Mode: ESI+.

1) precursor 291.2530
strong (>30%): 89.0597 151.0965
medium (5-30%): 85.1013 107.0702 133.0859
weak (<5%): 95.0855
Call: C16H35O4+; most likely C16H34O4 as [M+H]+. No structure assigned. Class: Organooxygen compounds. RT 623 s.
Peak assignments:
- 151.0965 = C6H15O4+
- 107.0702 = C4H11O3+
- 85.1013 = C6H13+
Ranked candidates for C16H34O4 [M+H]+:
- 2-[2-(2-decoxyethoxy)ethoxy]ethanol, CCCCCCCCCCOCCOCCOCCO: 30%
- 2-[2-[2-(8-methylnonoxy)ethoxy]ethoxy]ethanol, CC(C)CCCCCCCOCCOCCOCCO: 16%
- 2-[2-[2-(7-methylnonoxy)ethoxy]ethoxy]ethanol, CCC(C)CCCCCCOCCOCCOCCO: 6%
- 2-[2-[2-(3-methylnonoxy)ethoxy]ethoxy]ethanol, CCCCCCC(C)CCOCCOCCOCCO: 6%
- something else: 42%

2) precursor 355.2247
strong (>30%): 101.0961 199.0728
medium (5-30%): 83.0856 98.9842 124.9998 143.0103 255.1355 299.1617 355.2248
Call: C16H36O6P+; most likely C16H35O6P as [M+H]+. No structure assigned. Class: Organic phosphoric acids and derivatives. RT 622 s.
Peak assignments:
- 355.2248 = C16H36O6P+ (precursor)
- 299.1617 = C12H28O6P+
- 255.1355 = C10H24O5P+
- 199.0728 = C6H16O5P+
- 143.0103 = C2H8O5P+
- 124.9998 = C2H6O4P+
- 101.0961 = C6H13O+
- 98.9842 = H4O4P+
- 83.0856 = C6H11+
Ranked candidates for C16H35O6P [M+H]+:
- CCCCOCCOP(=O)(OCCCC)OCCOCCCC (in silico): 22%
- something else: 78%

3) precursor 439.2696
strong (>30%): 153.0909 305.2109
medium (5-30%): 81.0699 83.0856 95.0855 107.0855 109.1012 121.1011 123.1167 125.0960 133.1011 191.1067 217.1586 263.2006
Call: The ion is C24H39O7+. RT 630 s.
Peak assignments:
- 305.2109 = C19H29O3+
- 263.2006 = C17H27O2+
- 217.1586 = C15H21O+
- 191.1067 = C12H15O2+
- 153.0909 = C9H13O2+
- 133.1011 = C10H13+
- 125.0960 = C8H13O+
- 123.1167 = C9H15+
- 121.1011 = C9H13+
- 109.1012 = C8H13+
- 107.0855 = C8H11+
- 95.0855 = C7H11+
- 83.0856 = C6H11+
- 81.0699 = C6H9+

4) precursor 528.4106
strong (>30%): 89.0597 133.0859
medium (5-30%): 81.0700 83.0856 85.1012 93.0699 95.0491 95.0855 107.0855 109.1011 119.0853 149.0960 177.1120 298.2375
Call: C26H58NO9+; most likely C26H54O9 as [M+NH4]+. No structure assigned. Class: Organooxygen compounds. RT 621 s.
Peak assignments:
- 177.1120 = C8H17O4+
- 149.0960 = C10H13O+
- 133.0859 = C6H13O3+
- 119.0853 = C9H11+
- 109.1011 = C8H13+
- 107.0855 = C8H11+
- 95.0855 = C7H11+
- 95.0491 = C6H7O+
- 93.0699 = C7H9+
- 89.0597 = C4H9O2+
- 85.1012 = C6H13+
- 83.0856 = C6H11+
- 81.0700 = C6H9+
Ranked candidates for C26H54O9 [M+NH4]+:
- CCCCCCCCCCOCCOCCOCCOCCOCCOCCOCCOCCO: 46%
- CC(C)CCCCCCCOCCOCCOCCOCCOCCOCCOCCOCCO: 5%
- something else: 49%

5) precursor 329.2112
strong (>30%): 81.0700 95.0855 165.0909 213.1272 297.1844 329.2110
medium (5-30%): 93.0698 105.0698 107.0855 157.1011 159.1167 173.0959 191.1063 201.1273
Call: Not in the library, but it fragments like dydrogesterone (CC(=O)C1CCC2C3C=CC4=CC(=O)CCC4(C)C3CCC12C) offset by +15.9949 = +O. So [M+H]+ of C21H28O3. Treat the relationship as a lead only. RT 637 s.
Peak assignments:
- 329.2110 = C21H29O3+ (precursor)
- 213.1272 = C15H17O+
- 201.1273 = C14H17O+
- 191.1063 = C12H15O2+
- 173.0959 = C12H13O+
- 165.0909 = C10H13O2+
- 159.1167 = C12H15+
- 157.1011 = C12H13+
- 107.0855 = C8H11+
- 105.0698 = C8H9+
- 95.0855 = C7H11+
- 93.0698 = C7H9+
- 81.0700 = C6H9+

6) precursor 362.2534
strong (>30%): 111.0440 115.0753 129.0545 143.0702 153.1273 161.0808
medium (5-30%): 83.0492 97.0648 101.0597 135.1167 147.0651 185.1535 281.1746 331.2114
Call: The ion is C18H36NO6+. Class: Fatty Acyls. RT 627 s.
Peak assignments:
- 331.2114 = C17H31O6+
- 281.1746 = C16H25O4+
- 185.1535 = C11H21O2+
- 161.0808 = C7H13O4+
- 153.1273 = C10H17O+
- 147.0651 = C6H11O4+
- 143.0702 = C7H11O3+
- 135.1167 = C10H15+
- 129.0545 = C6H9O3+
- 115.0753 = C6H11O2+
- 111.0440 = C6H7O2+
- 101.0597 = C5H9O2+
- 97.0648 = C6H9O+
- 83.0492 = C5H7O+

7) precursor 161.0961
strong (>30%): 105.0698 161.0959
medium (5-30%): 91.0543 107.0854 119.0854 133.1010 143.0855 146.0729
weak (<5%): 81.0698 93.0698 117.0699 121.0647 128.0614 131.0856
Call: The ion is C11H13O+. RT 625 s.
Peak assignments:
- 161.0959 = C11H13O+ (precursor)
- 146.0729 = C10H10O+•
- 143.0855 = C11H11+
- 133.1010 = C10H13+
- 131.0856 = C10H11+
- 121.0647 = C8H9O+
- 119.0854 = C9H11+
- 117.0699 = C9H9+
- 107.0854 = C8H11+
- 105.0698 = C8H9+
- 93.0698 = C7H9+
- 91.0543 = C7H7+
- 81.0698 = C6H9+

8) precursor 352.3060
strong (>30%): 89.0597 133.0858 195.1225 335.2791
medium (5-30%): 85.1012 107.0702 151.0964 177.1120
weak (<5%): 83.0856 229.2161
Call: C18H42NO5+; most likely C18H38O5 as [M+NH4]+. No structure assigned. Class: Organooxygen compounds. RT 622 s.
Peak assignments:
- 335.2791 = C18H39O5+
- 195.1225 = C8H19O5+
- 151.0964 = C6H15O4+
- 107.0702 = C4H11O3+
- 85.1012 = C6H13+
Ranked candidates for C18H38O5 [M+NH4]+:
- 2-[2-[2-(2-decoxyethoxy)ethoxy]ethoxy]ethanol, CCCCCCCCCCOCCOCCOCCOCCO: 37%
- 2-[2-[2-[2-(8-methylnonoxy)ethoxy]ethoxy]ethoxy]ethanol, CC(C)CCCCCCCOCCOCCOCCOCCO: 5%
- something else: 58%

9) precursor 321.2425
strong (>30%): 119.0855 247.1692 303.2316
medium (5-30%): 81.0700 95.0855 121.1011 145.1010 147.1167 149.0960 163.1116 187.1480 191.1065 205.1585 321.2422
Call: C20H33O3+; most likely C20H32O3 as [M+H]+. No structure assigned. Class: Prenol lipids. RT 629 s.
Peak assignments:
- 321.2422 = C20H33O3+ (precursor)
- 303.2316 = C20H31O2+
- 247.1692 = C16H23O2+
- 205.1585 = C14H21O+
- 191.1065 = C12H15O2+
- 187.1480 = C14H19+
- 163.1116 = C11H15O+
- 149.0960 = C10H13O+
- 147.1167 = C11H15+
- 145.1010 = C11H13+
- 121.1011 = C9H13+
- 119.0855 = C9H11+
- 95.0855 = C7H11+
- 81.0700 = C6H9+

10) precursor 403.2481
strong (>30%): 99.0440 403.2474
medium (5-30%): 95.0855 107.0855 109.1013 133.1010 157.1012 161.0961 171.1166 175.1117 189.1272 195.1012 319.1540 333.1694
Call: The ion is C24H35O5+. RT 633 s.
Peak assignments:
- 403.2474 = C24H35O5+ (precursor)
- 333.1694 = C19H25O5+
- 319.1540 = C18H23O5+
- 195.1012 = C11H15O3+
- 189.1272 = C13H17O+
- 175.1117 = C12H15O+
- 171.1166 = C13H15+
- 161.0961 = C11H13O+
- 157.1012 = C12H13+
- 133.1010 = C10H13+
- 109.1013 = C8H13+
- 107.0855 = C8H11+
- 99.0440 = C5H7O2+
- 95.0855 = C7H11+

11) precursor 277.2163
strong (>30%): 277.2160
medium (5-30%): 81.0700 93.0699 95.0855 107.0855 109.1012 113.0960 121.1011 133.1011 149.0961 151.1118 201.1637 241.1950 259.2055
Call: The ion is C18H29O2+. RT 637 s.
Peak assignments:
- 277.2160 = C18H29O2+ (precursor)
- 259.2055 = C18H27O+
- 241.1950 = C18H25+
- 201.1637 = C15H21+
- 151.1118 = C10H15O+
- 149.0961 = C10H13O+
- 133.1011 = C10H13+
- 121.1011 = C9H13+
- 113.0960 = C7H13O+
- 109.1012 = C8H13+
- 107.0855 = C8H11+
- 95.0855 = C7H11+
- 93.0699 = C7H9+
- 81.0700 = C6H9+

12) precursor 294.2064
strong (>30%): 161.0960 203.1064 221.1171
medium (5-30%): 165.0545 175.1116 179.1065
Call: The ion is C17H28NO3+. Class: Benzene and substituted derivatives. RT 623 s.
Peak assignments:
- 221.1171 = C13H17O3+
- 179.1065 = C11H15O2+
- 175.1116 = C12H15O+
- 165.0545 = C9H9O3+
- 161.0960 = C11H13O+

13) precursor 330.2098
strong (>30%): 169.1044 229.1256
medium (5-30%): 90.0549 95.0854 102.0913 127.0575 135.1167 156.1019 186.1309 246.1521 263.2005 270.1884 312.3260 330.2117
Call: C17H32NO3S+; most likely C17H31NO3S as [M+H]+. No structure assigned. RT 633 s.
Peak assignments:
- 330.2117 = C17H32NO3S+ (precursor)
- 270.1884 = C15H28NOS+
- 263.2005 = C17H27O2+
- 246.1521 = C12H24NO2S+
- 229.1256 = C12H21O2S+
- 186.1309 = C10H20NS+
- 169.1044 = C10H17S+
- 156.1019 = C8H14NO2+
- 135.1167 = C10H15+
- 127.0575 = C7H11S+
- 102.0913 = C5H12NO+
- 95.0854 = C7H11+
- 90.0549 = C3H8NO2+

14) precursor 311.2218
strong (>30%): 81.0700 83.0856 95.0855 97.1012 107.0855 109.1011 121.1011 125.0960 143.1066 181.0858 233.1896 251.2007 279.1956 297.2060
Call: The ion is C18H31O4+. RT 630 s.
Peak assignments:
- 297.2060 = C17H29O4+
- 279.1956 = C17H27O3+
- 251.2007 = C16H27O2+
- 233.1896 = C16H25O+
- 181.0858 = C10H13O3+
- 143.1066 = C8H15O2+
- 125.0960 = C8H13O+
- 121.1011 = C9H13+
- 109.1011 = C8H13+
- 107.0855 = C8H11+
- 97.1012 = C7H13+
- 95.0855 = C7H11+
- 83.0856 = C6H11+
- 81.0700 = C6H9+

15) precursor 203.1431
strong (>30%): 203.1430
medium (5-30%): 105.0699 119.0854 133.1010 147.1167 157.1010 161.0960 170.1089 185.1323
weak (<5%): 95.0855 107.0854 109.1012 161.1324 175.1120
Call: The ion is C14H19O+. RT 626 s.
Peak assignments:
- 203.1430 = C14H19O+ (precursor)
- 185.1323 = C14H17+
- 175.1120 = C12H15O+
- 170.1089 = C13H14+•
- 161.1324 = C12H17+
- 161.0960 = C11H13O+
- 157.1010 = C12H13+
- 147.1167 = C11H15+
- 133.1010 = C10H13+
- 119.0854 = C9H11+
- 109.1012 = C8H13+
- 107.0854 = C8H11+
- 105.0699 = C8H9+
- 95.0855 = C7H11+

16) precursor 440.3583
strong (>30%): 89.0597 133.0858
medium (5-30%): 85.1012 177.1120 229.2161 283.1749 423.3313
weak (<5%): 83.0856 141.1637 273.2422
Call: C22H50NO7+; most likely C22H46O7 as [M+NH4]+. No structure assigned. Class: Organooxygen compounds. RT 621 s.
Peak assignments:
- 423.3313 = C22H47O7+
- 283.1749 = C12H27O7+
- 229.2161 = C14H29O2+
- 177.1120 = C8H17O4+
- 133.0858 = C6H13O3+
- 89.0597 = C4H9O2+
- 85.1012 = C6H13+
Ranked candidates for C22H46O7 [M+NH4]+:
- CCCCCCCCCCOCCOCCOCCOCCOCCOCCO: 45%
- CC(C)CCCCCCCOCCOCCOCCOCCOCCOCCO: 6%
- something else: 49%

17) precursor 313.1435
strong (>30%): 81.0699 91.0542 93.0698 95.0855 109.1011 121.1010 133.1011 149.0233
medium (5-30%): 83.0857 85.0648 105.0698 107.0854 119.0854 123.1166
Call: The ion is C19H21O4+. RT 634 s.
Peak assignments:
- 149.0233 = C8H5O3+
- 133.1011 = C10H13+
- 123.1166 = C9H15+
- 121.1010 = C9H13+
- 119.0854 = C9H11+
- 109.1011 = C8H13+
- 107.0854 = C8H11+
- 105.0698 = C8H9+
- 95.0855 = C7H11+
- 93.0698 = C7H9+
- 91.0542 = C7H7+
- 85.0648 = C5H9O+
- 83.0857 = C6H11+
- 81.0699 = C6H9+

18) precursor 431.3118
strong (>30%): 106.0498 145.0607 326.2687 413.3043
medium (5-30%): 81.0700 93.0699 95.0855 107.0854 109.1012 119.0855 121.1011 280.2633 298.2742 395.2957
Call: C22H43N2O6+; most likely C22H42N2O6 as [M+H]+. No structure assigned. Class: Carboxylic acids and derivatives. RT 619 s.
Peak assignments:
- 326.2687 = C19H36NO3+
- 298.2742 = C18H36NO2+
- 280.2633 = C18H34NO+
- 145.0607 = C5H9N2O3+
- 121.1011 = C9H13+
- 119.0855 = C9H11+
- 109.1012 = C8H13+
- 107.0854 = C8H11+
- 106.0498 = C3H8NO3+
- 95.0855 = C7H11+
- 93.0699 = C7H9+
- 81.0700 = C6H9+

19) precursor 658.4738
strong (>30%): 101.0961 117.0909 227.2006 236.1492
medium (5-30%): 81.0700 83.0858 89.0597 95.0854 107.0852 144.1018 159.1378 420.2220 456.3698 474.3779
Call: The ion is C32H68NO12+. RT 636 s.
Peak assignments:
- 236.1492 = C10H22NO5+
- 227.2006 = C14H27O2+
- 159.1378 = C9H19O2+
- 117.0909 = C6H13O2+
- 107.0852 = C8H11+
- 101.0961 = C6H13O+
- 95.0854 = C7H11+
- 89.0597 = C4H9O2+
- 83.0858 = C6H11+
- 81.0700 = C6H9+

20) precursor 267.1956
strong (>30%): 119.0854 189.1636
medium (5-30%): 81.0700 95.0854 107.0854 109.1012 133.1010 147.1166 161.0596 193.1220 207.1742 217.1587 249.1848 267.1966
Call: The ion is C16H27O3+. Class: Prenol lipids. RT 626 s.
Peak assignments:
- 267.1966 = C16H27O3+ (precursor)
- 249.1848 = C16H25O2+
- 217.1587 = C15H21O+
- 207.1742 = C14H23O+
- 193.1220 = C12H17O2+
- 189.1636 = C14H21+
- 147.1166 = C11H15+
- 133.1010 = C10H13+
- 119.0854 = C9H11+
- 109.1012 = C8H13+
- 107.0854 = C8H11+
- 95.0854 = C7H11+
- 81.0700 = C6H9+

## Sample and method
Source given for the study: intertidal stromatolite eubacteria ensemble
MS platform: Q Exactive
Material: pool water (dissolved organic matter)
Site: S9
Setting: marine water
Method: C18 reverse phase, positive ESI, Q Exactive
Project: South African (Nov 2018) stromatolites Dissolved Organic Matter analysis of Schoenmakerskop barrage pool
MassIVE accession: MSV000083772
